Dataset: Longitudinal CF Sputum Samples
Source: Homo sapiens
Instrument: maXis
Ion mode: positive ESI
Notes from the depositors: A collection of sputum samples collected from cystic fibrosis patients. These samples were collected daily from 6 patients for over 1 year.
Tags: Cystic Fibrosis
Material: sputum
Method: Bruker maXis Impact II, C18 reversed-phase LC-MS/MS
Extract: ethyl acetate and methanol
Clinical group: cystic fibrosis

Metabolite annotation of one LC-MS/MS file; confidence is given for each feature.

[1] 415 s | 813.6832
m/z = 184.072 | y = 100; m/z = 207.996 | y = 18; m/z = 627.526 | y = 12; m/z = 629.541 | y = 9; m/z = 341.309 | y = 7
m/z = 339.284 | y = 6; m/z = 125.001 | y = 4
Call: Fragments are those of a sphingomyelin. Mass fits SM 42:2;O2, C47H93N2O6P, as [M+H]+. Only the total of carbons and double bonds is known.

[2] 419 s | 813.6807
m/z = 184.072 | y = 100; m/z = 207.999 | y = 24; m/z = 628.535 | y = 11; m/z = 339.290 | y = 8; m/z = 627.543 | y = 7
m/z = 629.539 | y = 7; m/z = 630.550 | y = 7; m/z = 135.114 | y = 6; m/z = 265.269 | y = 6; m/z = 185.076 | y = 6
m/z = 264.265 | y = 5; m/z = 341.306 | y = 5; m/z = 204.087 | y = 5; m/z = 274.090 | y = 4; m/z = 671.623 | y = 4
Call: Peaks explained: 627.543 C38H76O4P+, 207.999 C5H7NO6P+. sphingomyelin; SM 42:2;O2; C47H93N2O6P; [M+H]+.

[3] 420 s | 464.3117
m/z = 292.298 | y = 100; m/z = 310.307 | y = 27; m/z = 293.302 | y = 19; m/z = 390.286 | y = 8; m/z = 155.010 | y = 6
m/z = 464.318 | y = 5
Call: Peaks explained: 292.298 C20H38N+, 155.010 C3H8O5P+. Ion C23H47NO6P+, likely [M+H]+ of C23H46NO6P; structure open. Estimated probability 0.94.
Chance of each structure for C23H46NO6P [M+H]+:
  CCCCCC=CCC=CCCCCCCCCNCCOP(=O)(O)OCC(O)CO (in silico) (14%)
  not listed (86%)

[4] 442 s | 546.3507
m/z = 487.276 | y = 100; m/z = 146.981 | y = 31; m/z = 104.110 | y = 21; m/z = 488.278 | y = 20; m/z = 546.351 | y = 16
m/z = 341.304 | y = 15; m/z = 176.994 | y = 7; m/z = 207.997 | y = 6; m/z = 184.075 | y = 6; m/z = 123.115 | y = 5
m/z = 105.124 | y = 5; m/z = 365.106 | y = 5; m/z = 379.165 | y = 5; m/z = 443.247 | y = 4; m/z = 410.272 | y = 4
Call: Peaks explained: 487.276 C23H45NaO7P+, 341.304 C21H41O3+, 146.981 C2H5NaO4P+. Tentative: LPC 18:0 (C26H54NO7P, [M+Na]+). Branching and the place of the chain on the backbone are not determined.

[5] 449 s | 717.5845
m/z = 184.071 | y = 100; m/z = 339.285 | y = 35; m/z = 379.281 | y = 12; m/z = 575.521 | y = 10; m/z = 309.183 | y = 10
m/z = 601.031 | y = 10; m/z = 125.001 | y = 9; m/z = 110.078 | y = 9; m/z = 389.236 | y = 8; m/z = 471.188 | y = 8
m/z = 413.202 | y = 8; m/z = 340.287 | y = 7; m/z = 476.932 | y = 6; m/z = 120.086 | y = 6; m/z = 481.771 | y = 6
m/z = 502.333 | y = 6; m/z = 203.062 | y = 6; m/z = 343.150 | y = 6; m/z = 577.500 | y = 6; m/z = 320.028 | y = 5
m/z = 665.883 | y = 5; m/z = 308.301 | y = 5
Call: Lipid: SM 35:1;O2 (C40H81N2O6P, [M+H]+).
